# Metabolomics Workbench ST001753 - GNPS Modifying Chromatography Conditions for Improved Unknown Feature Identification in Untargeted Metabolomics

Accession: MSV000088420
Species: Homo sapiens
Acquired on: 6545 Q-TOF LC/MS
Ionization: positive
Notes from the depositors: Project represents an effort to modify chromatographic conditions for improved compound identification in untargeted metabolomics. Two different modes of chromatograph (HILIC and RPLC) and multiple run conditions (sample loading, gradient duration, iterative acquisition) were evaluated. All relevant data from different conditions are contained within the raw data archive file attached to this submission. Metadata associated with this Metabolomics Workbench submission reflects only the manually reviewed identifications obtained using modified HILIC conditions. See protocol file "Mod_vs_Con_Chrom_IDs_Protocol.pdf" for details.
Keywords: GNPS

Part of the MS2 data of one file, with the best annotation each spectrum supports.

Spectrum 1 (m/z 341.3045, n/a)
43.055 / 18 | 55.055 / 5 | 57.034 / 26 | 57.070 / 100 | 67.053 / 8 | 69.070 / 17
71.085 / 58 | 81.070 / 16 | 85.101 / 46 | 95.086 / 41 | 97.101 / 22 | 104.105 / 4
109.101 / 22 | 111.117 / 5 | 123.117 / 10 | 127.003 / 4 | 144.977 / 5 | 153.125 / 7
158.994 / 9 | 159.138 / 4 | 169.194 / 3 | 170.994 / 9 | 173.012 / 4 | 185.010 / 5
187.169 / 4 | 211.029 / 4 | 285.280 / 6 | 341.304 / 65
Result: The ion is C21H41O3+. Class: Glycerolipids.
Peaks: m/z 341.304 C21H41O3+ precursor | m/z 123.117 C9H15+ | m/z 111.117 C8H15+ | m/z 109.101 C8H13+ | m/z 97.101 C7H13+ | m/z 95.086 C7H11+ | m/z 85.101 C6H13+ | m/z 81.070 C6H9+ | m/z 71.085 C5H11+ | m/z 69.070 C5H9+ | m/z 67.053 C5H7+ | m/z 57.070 C4H9+ | m/z 57.034 C3H5O+ | m/z 55.055 C4H7+ | m/z 43.055 C3H7+

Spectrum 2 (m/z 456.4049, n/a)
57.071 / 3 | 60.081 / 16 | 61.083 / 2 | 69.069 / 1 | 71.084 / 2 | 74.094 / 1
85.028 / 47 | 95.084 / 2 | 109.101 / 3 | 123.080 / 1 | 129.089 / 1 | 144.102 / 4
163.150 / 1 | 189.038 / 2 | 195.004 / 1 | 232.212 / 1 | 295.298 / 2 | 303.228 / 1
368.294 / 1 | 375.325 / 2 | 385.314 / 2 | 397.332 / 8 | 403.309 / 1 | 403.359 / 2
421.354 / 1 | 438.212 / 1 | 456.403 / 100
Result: Lipid: CAR 20:0 (C27H53NO4, [M+H]+). Branching and the place of the chain on the backbone are not determined.
Peaks: m/z 456.403 C27H54NO4+ precursor | m/z 375.325 C25H43O2+ (C2H11NO2 lost) | m/z 295.298 C20H39O+ (C7H15NO3 lost) | m/z 144.102 C7H14NO2+ | m/z 109.101 C8H13+ | m/z 85.028 C4H5O2+ | m/z 60.081 C3H10N+

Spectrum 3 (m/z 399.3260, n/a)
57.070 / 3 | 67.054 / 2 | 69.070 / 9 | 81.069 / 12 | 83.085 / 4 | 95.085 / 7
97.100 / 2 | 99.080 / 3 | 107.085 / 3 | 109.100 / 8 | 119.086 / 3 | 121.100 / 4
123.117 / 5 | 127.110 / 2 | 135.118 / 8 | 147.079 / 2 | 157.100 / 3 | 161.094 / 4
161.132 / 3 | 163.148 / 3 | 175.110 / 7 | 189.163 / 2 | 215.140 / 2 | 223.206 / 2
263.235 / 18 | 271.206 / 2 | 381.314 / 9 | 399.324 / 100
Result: The ion is C27H43O2+. Class: Steroids and steroid derivatives.
Structure candidates for C27H42O2 [M+H]+, most likely first: CC(C)C(O)CCC(C)C1CCC2C3C=CC4=CC(=O)CCC4(C)C3CCC12C (0.09) | CC(CCCC(C)(C)O)C1CCC2C3C=CC4=CC(O)=CCC4(C)C3CCC12C (0.05) | none of these (0.86)
Peaks: m/z 399.324 C27H43O2+ precursor | m/z 381.314 C27H41O+ (H2O lost) | m/z 263.235 C18H31O+ (C9H12O lost) | m/z 223.206 C15H27O+ (C12H16O lost) | m/z 189.163 C14H21+ | m/z 163.148 C12H19+ | m/z 161.132 C12H17+ | m/z 157.100 C12H13+ | m/z 123.117 C9H15+ | m/z 121.100 C9H13+ | m/z 119.086 C9H11+ | m/z 109.100 C8H13+ | m/z 107.085 C8H11+ | m/z 99.080 C6H11O+ | m/z 97.100 C7H13+ | m/z 95.085 C7H11+ | m/z 83.085 C6H11+ | m/z 81.069 C6H9+ | m/z 69.070 C5H9+ | m/z 67.054 C5H7+ | m/z 57.070 C4H9+

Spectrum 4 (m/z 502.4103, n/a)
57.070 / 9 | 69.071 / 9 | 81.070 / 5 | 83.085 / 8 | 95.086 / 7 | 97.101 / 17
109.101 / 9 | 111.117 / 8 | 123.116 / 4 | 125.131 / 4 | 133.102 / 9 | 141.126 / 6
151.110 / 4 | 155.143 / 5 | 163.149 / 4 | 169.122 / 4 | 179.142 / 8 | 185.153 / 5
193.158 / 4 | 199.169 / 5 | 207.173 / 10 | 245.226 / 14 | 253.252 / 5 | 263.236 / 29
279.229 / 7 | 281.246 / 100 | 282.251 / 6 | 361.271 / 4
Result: Likely formula C28H52O6 ([M+NH4]+, ion C28H56NO6+). Class: Fatty Acyls.
Peaks: m/z 281.246 C18H33O2+ | m/z 263.236 C18H31O+ | m/z 253.252 C17H33O+ | m/z 245.226 C18H29+ | m/z 207.173 C14H23O+ | m/z 199.169 C12H23O2+ | m/z 193.158 C13H21O+ | m/z 185.153 C11H21O2+ | m/z 179.142 C12H19O+ | m/z 169.122 C10H17O2+ | m/z 163.149 C12H19+ | m/z 155.143 C10H19O+ | m/z 151.110 C10H15O+ | m/z 141.126 C9H17O+ | m/z 133.102 C10H13+ | m/z 111.117 C8H15+ | m/z 109.101 C8H13+ | m/z 97.101 C7H13+ | m/z 95.086 C7H11+ | m/z 83.085 C6H11+ | m/z 81.070 C6H9+ | m/z 69.071 C5H9+ | m/z 57.070 C4H9+

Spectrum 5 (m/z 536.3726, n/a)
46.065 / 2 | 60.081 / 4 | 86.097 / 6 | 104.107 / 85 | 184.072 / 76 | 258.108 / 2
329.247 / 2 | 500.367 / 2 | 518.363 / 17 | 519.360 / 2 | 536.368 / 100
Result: Likely formula C27H54NO7P ([M+H]+, ion C27H55NO7P+). Class: Glycerophospholipids.
Structure candidates for C27H54NO7P [M+H]+, most likely first: CCCCCCC1CC1CCCCCCCCCC(=O)OCC(O)COP(=O)([O-])OCC[N+](C)(C)C (0.13) | none of these (0.87)
Peaks: m/z 536.368 C27H55NO7P+ precursor | m/z 184.072 C5H15NO4P+ | m/z 104.107 C5H14NO+ | m/z 86.097 C5H12N+ | m/z 60.081 C3H10N+

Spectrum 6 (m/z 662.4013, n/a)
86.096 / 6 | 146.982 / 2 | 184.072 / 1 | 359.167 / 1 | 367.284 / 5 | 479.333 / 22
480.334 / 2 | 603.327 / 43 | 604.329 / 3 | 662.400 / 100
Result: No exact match. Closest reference: PC 21:1;O2 ([M+Na]+ 632.3534), shifted by +30.0470 (+C2H6). So [M+Na]+ of C31H62NO10P. Treat the relationship as a lead only.
Peaks: m/z 662.400 C31H62NNaO10P+ precursor | m/z 603.327 C28H53NaO10P+ (C3H9N lost) | m/z 479.333 C26H48NaO6+ (C5H14NO4P lost) | m/z 146.982 C2H5NaO4P+ | m/z 86.096 C5H12N+

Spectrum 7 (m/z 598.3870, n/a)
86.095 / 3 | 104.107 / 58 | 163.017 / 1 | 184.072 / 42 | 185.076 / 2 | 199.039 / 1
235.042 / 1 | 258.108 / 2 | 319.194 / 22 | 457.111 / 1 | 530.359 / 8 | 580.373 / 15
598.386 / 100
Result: Lipid: LPC 24:5 (C32H56NO7P, [M+H]+).
Peaks: m/z 598.386 C32H57NO7P+ precursor | m/z 580.373 C32H55NO6P+ (H2O lost) | m/z 530.359 C28H53NO6P+ (C4H4O lost) | m/z 184.072 C5H15NO4P+ | m/z 104.107 C5H14NO+

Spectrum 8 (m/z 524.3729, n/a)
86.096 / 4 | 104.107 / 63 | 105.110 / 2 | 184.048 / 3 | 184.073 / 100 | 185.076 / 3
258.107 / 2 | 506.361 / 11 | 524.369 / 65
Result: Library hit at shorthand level: LPC 18:0 | C26H54NO7P | [M+H]+. Belongs to lysophosphatidylcholine.
Peaks: m/z 524.369 C26H55NO7P+ precursor | m/z 506.361 C26H53NO6P+ (H2O lost) | m/z 184.073 C5H15NO4P+ | m/z 104.107 C5H14NO+ | m/z 86.096 C5H12N+

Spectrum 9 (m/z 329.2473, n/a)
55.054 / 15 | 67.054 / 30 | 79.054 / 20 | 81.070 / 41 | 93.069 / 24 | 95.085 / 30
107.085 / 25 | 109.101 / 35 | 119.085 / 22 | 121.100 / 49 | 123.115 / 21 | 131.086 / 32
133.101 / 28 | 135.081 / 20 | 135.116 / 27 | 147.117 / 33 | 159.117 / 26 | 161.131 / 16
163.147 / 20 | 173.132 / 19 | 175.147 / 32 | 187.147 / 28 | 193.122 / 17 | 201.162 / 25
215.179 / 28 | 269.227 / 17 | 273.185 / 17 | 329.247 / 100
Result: The ion is C22H33O2+.
Peaks: m/z 329.247 C22H33O2+ precursor | m/z 273.185 C18H25O2+ (C4H8 lost) | m/z 269.227 C20H29+ (C2H4O2 lost) | m/z 215.179 C16H23+ (C6H10O2 lost) | m/z 201.162 C15H21+ (C7H12O2 lost) | m/z 193.122 C12H17O2+ (C10H16 lost) | m/z 187.147 C14H19+ (C8H14O2 lost) | m/z 175.147 C13H19+ (C9H14O2 lost) | m/z 173.132 C13H17+ (C9H16O2 lost) | m/z 163.147 C12H19+ (C10H14O2 lost) | m/z 159.117 C12H15+ (C10H18O2 lost) | m/z 147.117 C11H15+ (C11H18O2 lost) | m/z 135.116 C10H15+ (C12H18O2 lost) | m/z 135.081 C9H11O+ (C13H22O lost) | m/z 133.101 C10H13+ (C12H20O2 lost) | m/z 131.086 C10H11+ (C12H22O2 lost) | m/z 121.100 C9H13+ | m/z 119.085 C9H11+ | m/z 109.101 C8H13+ | m/z 107.085 C8H11+ | m/z 95.085 C7H11+ | m/z 93.069 C7H9+ | m/z 81.070 C6H9+ | m/z 79.054 C6H7+ | m/z 67.054 C5H7+ | m/z 55.054 C4H7+

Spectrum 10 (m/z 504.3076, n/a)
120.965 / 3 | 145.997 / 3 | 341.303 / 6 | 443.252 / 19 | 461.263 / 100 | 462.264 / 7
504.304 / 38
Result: Lipid LPE 18:0 (C23H48NO7P, [M+Na]+), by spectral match. (lysophosphatidylethanolamine).
Peaks: m/z 504.304 C23H48NNaO7P+ precursor | m/z 461.263 C21H43NaO7P+ (C2H5N lost) | m/z 443.252 C21H41NaO6P+ (C2H7NO lost) | m/z 341.303 C21H41O3+ (C2H7NNaO4P lost) | m/z 145.997 C2H6NNaO3P+

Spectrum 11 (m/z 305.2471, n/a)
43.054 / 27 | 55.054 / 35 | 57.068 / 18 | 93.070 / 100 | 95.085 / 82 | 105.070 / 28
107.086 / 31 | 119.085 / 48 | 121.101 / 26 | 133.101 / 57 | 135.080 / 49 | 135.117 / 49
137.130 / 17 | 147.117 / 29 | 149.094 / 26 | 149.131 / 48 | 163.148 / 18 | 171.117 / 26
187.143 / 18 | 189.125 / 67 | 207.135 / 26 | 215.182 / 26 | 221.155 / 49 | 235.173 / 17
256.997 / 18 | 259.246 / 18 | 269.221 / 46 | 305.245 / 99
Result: The ion is C20H33O2+.
Peaks: m/z 305.245 C20H33O2+ precursor | m/z 163.148 C12H19+ (C8H14O2 lost) | m/z 149.131 C11H17+ (C9H16O2 lost) | m/z 147.117 C11H15+ (C9H18O2 lost) | m/z 135.117 C10H15+ (C10H18O2 lost) | m/z 135.080 C9H11O+ (C11H22O lost) | m/z 133.101 C10H13+ (C10H20O2 lost) | m/z 121.101 C9H13+ (C11H20O2 lost) | m/z 119.085 C9H11+ (C11H22O2 lost) | m/z 107.086 C8H11+ (C12H22O2 lost) | m/z 105.070 C8H9+ | m/z 95.085 C7H11+ | m/z 93.070 C7H9+ | m/z 55.054 C4H7+ | m/z 43.054 C3H7+

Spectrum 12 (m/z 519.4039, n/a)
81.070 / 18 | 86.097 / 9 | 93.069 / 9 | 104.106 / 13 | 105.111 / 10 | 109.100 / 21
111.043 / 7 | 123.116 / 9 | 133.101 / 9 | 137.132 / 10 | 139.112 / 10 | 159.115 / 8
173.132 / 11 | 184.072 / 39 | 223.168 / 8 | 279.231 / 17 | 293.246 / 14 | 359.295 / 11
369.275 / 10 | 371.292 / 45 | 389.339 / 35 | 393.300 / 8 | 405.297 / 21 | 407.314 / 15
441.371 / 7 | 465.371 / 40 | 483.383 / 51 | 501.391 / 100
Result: The ion is best explained as C32H55O5+.
Peaks: m/z 501.391 C32H53O4+ (H2O lost) | m/z 483.383 C32H51O3+ (2 H2O lost) | m/z 465.371 C32H49O2+ (3 H2O lost) | m/z 441.371 C30H49O2+ (C2H6O3 lost) | m/z 407.314 C25H43O4+ (C7H12O lost) | m/z 393.300 C24H41O4+ (C8H14O lost) | m/z 389.339 C26H45O2+ (C6H10O3 lost) | m/z 371.292 C25H39O2+ (C7H16O3 lost) | m/z 293.246 C19H33O2+ | m/z 279.231 C18H31O2+ | m/z 223.168 C14H23O2+ | m/z 184.072 C9H12O4+• | m/z 173.132 C13H17+ | m/z 159.115 C12H15+ | m/z 139.112 C9H15O+ | m/z 137.132 C10H17+ | m/z 133.101 C10H13+ | m/z 123.116 C9H15+ | m/z 111.043 C6H7O2+ | m/z 109.100 C8H13+ | m/z 81.070 C6H9+
